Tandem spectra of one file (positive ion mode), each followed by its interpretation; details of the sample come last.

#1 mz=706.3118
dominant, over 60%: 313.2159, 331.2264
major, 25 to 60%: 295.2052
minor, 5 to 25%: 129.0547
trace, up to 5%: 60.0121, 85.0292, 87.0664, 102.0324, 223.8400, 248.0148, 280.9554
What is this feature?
Likely formula C32H48O14S ([M+NH4]+, ion C32H52NO14S+). Class: Steroids and steroid derivatives. Elutes at 6.1 min.
Candidates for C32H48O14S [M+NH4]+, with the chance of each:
- CC(=O)C1=CCC2C3CC=C4CC(OS(=O)(=O)O)CC(OC5OCC(O)C(O)C5OC5OC(C)C(O)C(O)C5O)C4(C)C3CCC12C (in silico): 21%
- something else: 79%
Peak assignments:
- 331.2264 C21H31O3+
- 313.2159 C21H29O2+
- 295.2052 C21H27O+
- 129.0547 C6H9O3+
- 85.0292 C4H5O2+

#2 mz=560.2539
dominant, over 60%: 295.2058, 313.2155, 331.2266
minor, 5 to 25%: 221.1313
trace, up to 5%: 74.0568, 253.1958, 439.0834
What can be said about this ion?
Unknown. Elutes at 6.1 min.

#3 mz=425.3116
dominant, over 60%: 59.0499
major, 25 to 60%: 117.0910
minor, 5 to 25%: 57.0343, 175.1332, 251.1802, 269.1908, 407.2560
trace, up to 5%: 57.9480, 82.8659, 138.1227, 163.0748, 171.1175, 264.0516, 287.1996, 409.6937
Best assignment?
Best structure, with high confidence: PPG (7), CC(O)COC(C)COC(C)COC(C)COC(C)COC(C)COC(C)CO (C21H44O8, [M+H]+). Class: Organooxygen compounds. Elutes at 6.1 min.
Candidates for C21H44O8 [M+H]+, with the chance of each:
- PPG (7), CC(O)COC(C)COC(C)COC(C)COC(C)COC(C)COC(C)CO: 94%
- something else: 6%
Peak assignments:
- 175.1332 C9H19O3+
- 163.0748 C10H11O2+
- 117.0910 C6H13O2+
- 59.0499 C3H7O+
- 57.0343 C3H5O+

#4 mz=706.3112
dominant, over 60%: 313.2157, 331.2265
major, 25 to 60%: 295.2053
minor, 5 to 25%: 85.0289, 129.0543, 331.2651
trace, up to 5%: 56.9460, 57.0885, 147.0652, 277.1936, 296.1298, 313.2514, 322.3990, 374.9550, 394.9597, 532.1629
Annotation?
Likely formula C32H48O14S ([M+NH4]+, ion C32H52NO14S+). Class: Steroids and steroid derivatives. Elutes at 6.1 min.
Candidates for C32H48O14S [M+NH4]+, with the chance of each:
- CC(=O)C1=CCC2C3CC=C4CC(OS(=O)(=O)O)CC(OC5OCC(O)C(O)C5OC5OC(C)C(O)C(O)C5O)C4(C)C3CCC12C (in silico): 21%
- something else: 79%
Peak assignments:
- 331.2265 C21H31O3+
- 313.2157 C21H29O2+
- 296.1298 C18H18NO3+
- 295.2053 C21H27O+
- 129.0543 C6H9O3+
- 85.0289 C4H5O2+

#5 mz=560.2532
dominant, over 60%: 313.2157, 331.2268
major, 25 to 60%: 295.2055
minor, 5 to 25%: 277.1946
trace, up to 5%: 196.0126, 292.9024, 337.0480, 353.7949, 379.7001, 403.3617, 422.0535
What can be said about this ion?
Unknown. Elutes at 6.2 min.

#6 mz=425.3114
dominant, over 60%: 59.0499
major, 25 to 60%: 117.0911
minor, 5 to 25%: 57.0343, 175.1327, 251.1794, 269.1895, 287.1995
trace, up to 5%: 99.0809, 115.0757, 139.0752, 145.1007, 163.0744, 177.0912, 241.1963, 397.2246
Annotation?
C21H44O8, [M+H]+: PPG (7) or an isomer (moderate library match). CC(O)COC(C)COC(C)COC(C)COC(C)COC(C)COC(C)CO. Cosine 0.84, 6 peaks. Elutes at 6.2 min.
Peak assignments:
- 175.1327 C9H19O3+
- 117.0911 C6H13O2+
- 115.0757 C6H11O2+
- 99.0809 C6H11O+
- 59.0499 C3H7O+
- 57.0343 C3H5O+

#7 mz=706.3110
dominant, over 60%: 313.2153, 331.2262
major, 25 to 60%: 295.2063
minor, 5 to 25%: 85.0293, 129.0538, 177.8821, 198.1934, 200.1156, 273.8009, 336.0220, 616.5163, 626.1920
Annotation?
Likely formula C32H48O14S ([M+NH4]+, ion C32H52NO14S+). Class: Steroids and steroid derivatives. Elutes at 6.2 min.
Candidates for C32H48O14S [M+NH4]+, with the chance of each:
- CC(=O)C1=CCC2C3CC=C4CC(OS(=O)(=O)O)CC(OC5OCC(O)C(O)C5OC5OC(C)C(O)C(O)C5O)C4(C)C3CCC12C (in silico): 21%
- something else: 79%
Peak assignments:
- 336.0220 C7H14NO12S+
- 331.2262 C21H31O3+
- 313.2153 C21H29O2+
- 295.2063 C21H27O+
- 129.0538 C6H9O3+
- 85.0293 C4H5O2+

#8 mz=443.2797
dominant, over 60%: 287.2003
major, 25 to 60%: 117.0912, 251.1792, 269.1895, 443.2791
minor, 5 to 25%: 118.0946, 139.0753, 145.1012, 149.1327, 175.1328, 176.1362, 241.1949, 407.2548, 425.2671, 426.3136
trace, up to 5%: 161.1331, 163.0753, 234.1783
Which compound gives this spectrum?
Composition C27H39O5+; not identified further. Elutes at 6.2 min.
Peak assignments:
- 443.2791 C27H39O5+ (precursor)
- 425.2671 C27H37O4+ (H2O lost)
- 287.2003 C19H27O2+ (C8H12O3 lost)
- 269.1895 C19H25O+ (C8H14O4 lost)
- 251.1792 C19H23+ (C8H16O5 lost)
- 241.1949 C18H25+
- 175.1328 C9H19O3+
- 149.1327 C11H17+
- 145.1012 C11H13+
- 139.0753 C8H11O2+
- 117.0912 C6H13O2+

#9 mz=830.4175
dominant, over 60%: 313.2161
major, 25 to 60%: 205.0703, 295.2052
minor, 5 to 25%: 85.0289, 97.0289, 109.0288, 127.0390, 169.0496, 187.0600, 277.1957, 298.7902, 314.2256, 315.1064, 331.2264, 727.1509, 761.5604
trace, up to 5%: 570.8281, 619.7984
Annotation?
Likely formula C40H60O17 ([M+NH4]+, ion C40H64NO17+). Class: Steroids and steroid derivatives. Elutes at 6.2 min.
Peak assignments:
- 331.2264 C21H31O3+
- 315.1064 C14H19O8+
- 313.2161 C21H29O2+
- 295.2052 C21H27O+
- 277.1957 C21H25+
- 205.0703 C8H13O6+
- 187.0600 C8H11O5+
- 169.0496 C8H9O4+
- 127.0390 C6H7O3+
- 109.0288 C6H5O2+
- 97.0289 C5H5O2+
- 85.0289 C4H5O2+

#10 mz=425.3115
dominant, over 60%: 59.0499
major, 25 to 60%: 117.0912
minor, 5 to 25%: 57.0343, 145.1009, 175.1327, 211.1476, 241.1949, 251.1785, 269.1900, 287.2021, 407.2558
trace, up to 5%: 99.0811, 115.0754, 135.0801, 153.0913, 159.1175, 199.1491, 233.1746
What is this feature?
Formula C21H44O8, ion [M+H]+. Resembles PPG (7) (CC(O)COC(C)COC(C)COC(C)COC(C)COC(C)COC(C)CO) but not peak for peak; possibly an isomer. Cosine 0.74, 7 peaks. Elutes at 6.2 min.
Peak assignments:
- 233.1746 C12H25O4+ (C9H20O4 lost)
- 175.1327 C9H19O3+
- 117.0912 C6H13O2+
- 115.0754 C6H11O2+
- 99.0811 C6H11O+
- 59.0499 C3H7O+
- 57.0343 C3H5O+

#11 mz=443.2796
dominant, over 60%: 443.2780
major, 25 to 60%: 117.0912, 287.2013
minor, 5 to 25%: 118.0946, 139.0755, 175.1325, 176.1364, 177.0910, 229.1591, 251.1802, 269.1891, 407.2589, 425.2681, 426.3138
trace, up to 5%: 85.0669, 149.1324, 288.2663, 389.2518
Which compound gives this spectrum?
Composition C27H39O5+; not identified further. Elutes at 6.2 min.
Peak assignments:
- 443.2780 C27H39O5+ (precursor)
- 425.2681 C27H37O4+ (H2O lost)
- 407.2589 C27H35O3+ (2 H2O lost)
- 287.2013 C19H27O2+ (C8H12O3 lost)
- 269.1891 C19H25O+ (C8H14O4 lost)
- 251.1802 C19H23+ (C8H16O5 lost)
- 229.1591 C16H21O+
- 177.0910 C11H13O2+
- 175.1325 C9H19O3+
- 149.1324 C11H17+
- 139.0755 C8H11O2+
- 117.0912 C6H13O2+

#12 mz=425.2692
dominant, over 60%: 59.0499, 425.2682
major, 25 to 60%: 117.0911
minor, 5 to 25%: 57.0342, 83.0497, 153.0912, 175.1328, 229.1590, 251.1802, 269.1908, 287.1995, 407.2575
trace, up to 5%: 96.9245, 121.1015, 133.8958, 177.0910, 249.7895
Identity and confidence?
Best ion formula, uncertain: C27H37O4+. Elutes at 6.2 min.
Peak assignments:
- 425.2682 C27H37O4+ (precursor)
- 407.2575 C27H35O3+ (H2O lost)
- 287.1995 C19H27O2+ (C8H10O2 lost)
- 269.1908 C19H25O+ (C8H12O3 lost)
- 251.1802 C19H23+ (C8H14O4 lost)
- 229.1590 C16H21O+ (C11H16O3 lost)
- 177.0910 C11H13O2+
- 175.1328 C9H19O3+
- 153.0912 C9H13O2+
- 121.1015 C9H13+
- 117.0911 C6H13O2+
- 83.0497 C5H7O+
- 59.0499 C3H7O+
- 57.0342 C3H5O+

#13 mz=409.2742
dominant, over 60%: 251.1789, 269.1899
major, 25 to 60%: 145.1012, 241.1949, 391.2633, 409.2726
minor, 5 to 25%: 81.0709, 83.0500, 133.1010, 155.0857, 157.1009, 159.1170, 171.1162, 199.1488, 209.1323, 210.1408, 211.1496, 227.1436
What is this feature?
Composition C27H37O3+; not identified further. Elutes at 6.2 min.
Peak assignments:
- 409.2726 C27H37O3+ (precursor)
- 391.2633 C27H35O2+ (H2O lost)
- 269.1899 C19H25O+ (C8H12O2 lost)
- 251.1789 C19H23+ (C8H14O3 lost)
- 241.1949 C18H25+ (C9H12O3 lost)
- 227.1436 C16H19O+ (C11H18O2 lost)
- 210.1408 C16H18+•
- 209.1323 C16H17+
- 199.1488 C15H19+
- 171.1162 C13H15+
- 159.1170 C12H15+
- 157.1009 C12H13+
- 155.0857 C12H11+
- 145.1012 C11H13+
- 133.1010 C10H13+
- 83.0500 C5H7O+
- 81.0709 C6H9+

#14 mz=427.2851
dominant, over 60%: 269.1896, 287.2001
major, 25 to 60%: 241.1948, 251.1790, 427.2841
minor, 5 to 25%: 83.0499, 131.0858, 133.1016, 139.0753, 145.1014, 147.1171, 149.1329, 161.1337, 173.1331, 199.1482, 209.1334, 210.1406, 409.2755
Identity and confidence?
Composition C27H39O4+; not identified further. Class: Steroids and steroid derivatives. Elutes at 6.2 min.
Peak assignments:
- 427.2841 C27H39O4+ (precursor)
- 409.2755 C27H37O3+ (H2O lost)
- 287.2001 C19H27O2+ (C8H12O2 lost)
- 269.1896 C19H25O+ (C8H14O3 lost)
- 251.1790 C19H23+ (C8H16O4 lost)
- 241.1948 C18H25+ (C9H14O4 lost)
- 210.1406 C16H18+•
- 209.1334 C16H17+
- 199.1482 C15H19+
- 173.1331 C13H17+
- 149.1329 C11H17+
- 147.1171 C11H15+
- 145.1014 C11H13+
- 139.0753 C8H11O2+
- 133.1016 C10H13+
- 131.0858 C10H11+
- 83.0499 C5H7O+

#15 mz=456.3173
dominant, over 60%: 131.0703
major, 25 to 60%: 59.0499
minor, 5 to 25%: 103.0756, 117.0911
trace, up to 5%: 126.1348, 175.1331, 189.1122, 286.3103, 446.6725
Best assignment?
Likely formula C21H42O9 ([M+NH4]+, ion C21H46NO9+). Class: Organooxygen compounds. Elutes at 6.2 min.
Candidates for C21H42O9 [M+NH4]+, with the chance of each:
- CC(O)COC(C)COC(C)COC(C)COC(C)COC(C)COC(C)C(=O)O (in silico): 15%
- CC(O)COC(C)COC(C)COC(C)COC(C)COC(C)COCCC(=O)O: 5%
- something else: 80%
Peak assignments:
- 189.1122 C9H17O4+
- 131.0703 C6H11O3+
- 117.0911 C6H13O2+
- 103.0756 C5H11O2+
- 59.0499 C3H7O+

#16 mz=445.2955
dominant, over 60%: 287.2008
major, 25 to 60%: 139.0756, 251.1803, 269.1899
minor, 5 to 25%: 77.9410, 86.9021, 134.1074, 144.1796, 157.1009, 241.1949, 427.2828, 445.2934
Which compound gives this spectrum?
Likely formula C27H40O5 ([M+H]+, ion C27H41O5+). Class: Steroids and steroid derivatives. Elutes at 6.3 min.
Candidates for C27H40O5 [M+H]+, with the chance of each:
- C=C1COC2(OC3CC4C5CC=C6CC(O)CC(O)C6(C)C5CCC4(C)C3C2C)C(O)C1: 14%
- something else: 86%
Peak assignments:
- 445.2934 C27H41O5+ (precursor)
- 427.2828 C27H39O4+ (H2O lost)
- 287.2008 C19H27O2+ (C8H14O3 lost)
- 269.1899 C19H25O+ (C8H16O4 lost)
- 251.1803 C19H23+ (C8H18O5 lost)
- 241.1949 C18H25+
- 157.1009 C12H13+
- 139.0756 C8H11O2+

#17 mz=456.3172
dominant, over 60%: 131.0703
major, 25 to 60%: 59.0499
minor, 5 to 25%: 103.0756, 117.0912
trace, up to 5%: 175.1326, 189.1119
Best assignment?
Likely formula C21H42O9 ([M+NH4]+, ion C21H46NO9+). Class: Organooxygen compounds. Elutes at 6.3 min.
Candidates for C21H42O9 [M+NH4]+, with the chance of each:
- CC(O)COC(C)COC(C)COC(C)COC(C)COC(C)COC(C)C(=O)O (in silico): 15%
- CC(O)COC(C)COC(C)COC(C)COC(C)COC(C)COCCC(=O)O: 5%
- something else: 80%
Peak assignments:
- 189.1119 C9H17O4+
- 131.0703 C6H11O3+
- 117.0912 C6H13O2+
- 103.0756 C5H11O2+
- 59.0499 C3H7O+

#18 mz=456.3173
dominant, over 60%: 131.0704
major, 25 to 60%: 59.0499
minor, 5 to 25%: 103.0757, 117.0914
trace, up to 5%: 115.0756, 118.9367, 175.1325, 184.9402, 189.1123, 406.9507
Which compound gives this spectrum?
Likely formula C21H42O9 ([M+NH4]+, ion C21H46NO9+). Class: Organooxygen compounds. Elutes at 6.3 min.
Candidates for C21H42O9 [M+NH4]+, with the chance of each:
- CC(O)COC(C)COC(C)COC(C)COC(C)COC(C)COC(C)C(=O)O (in silico): 15%
- CC(O)COC(C)COC(C)COC(C)COC(C)COC(C)COCCC(=O)O: 5%
- something else: 80%
Peak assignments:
- 189.1123 C9H17O4+
- 131.0704 C6H11O3+
- 117.0914 C6H13O2+
- 115.0756 C6H11O2+
- 103.0757 C5H11O2+
- 59.0499 C3H7O+

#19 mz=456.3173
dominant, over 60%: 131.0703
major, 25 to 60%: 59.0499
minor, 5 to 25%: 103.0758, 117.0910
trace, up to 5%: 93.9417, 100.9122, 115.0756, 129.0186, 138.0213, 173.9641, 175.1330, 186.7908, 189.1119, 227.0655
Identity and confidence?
Likely formula C21H42O9 ([M+NH4]+, ion C21H46NO9+). Elutes at 6.3 min.
Candidates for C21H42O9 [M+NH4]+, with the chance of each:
- CC(O)COC(C)COC(C)COC(C)COC(C)COC(C)COC(C)C(=O)O (in silico): 15%
- CC(O)COC(C)COC(C)COC(C)COC(C)COC(C)COCCC(=O)O: 5%
- something else: 80%
Peak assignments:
- 189.1119 C9H17O4+
- 131.0703 C6H11O3+
- 117.0910 C6H13O2+
- 103.0758 C5H11O2+
- 59.0499 C3H7O+

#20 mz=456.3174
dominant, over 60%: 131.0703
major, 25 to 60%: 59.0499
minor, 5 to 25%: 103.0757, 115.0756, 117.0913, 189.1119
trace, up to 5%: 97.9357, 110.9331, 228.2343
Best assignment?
Likely formula C21H42O9 ([M+NH4]+, ion C21H46NO9+). Class: Organooxygen compounds. Elutes at 6.3 min.
Candidates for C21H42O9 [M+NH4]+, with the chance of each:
- CC(O)COC(C)COC(C)COC(C)COC(C)COC(C)COC(C)C(=O)O (in silico): 15%
- CC(O)COC(C)COC(C)COC(C)COC(C)COC(C)COCCC(=O)O: 5%
- something else: 80%
Peak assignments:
- 189.1119 C9H17O4+
- 131.0703 C6H11O3+
- 117.0913 C6H13O2+
- 115.0756 C6H11O2+
- 103.0757 C5H11O2+
- 59.0499 C3H7O+

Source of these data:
Sample origin: Sansevieria cylindrica
Acquired on: Orbitrap Fusion
Study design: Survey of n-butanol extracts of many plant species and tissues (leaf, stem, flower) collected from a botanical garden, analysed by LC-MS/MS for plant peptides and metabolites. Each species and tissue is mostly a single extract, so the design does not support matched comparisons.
Material: leaf
Setting: botanical garden, adult live plants
Project: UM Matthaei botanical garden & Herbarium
Tags: Plant peptides
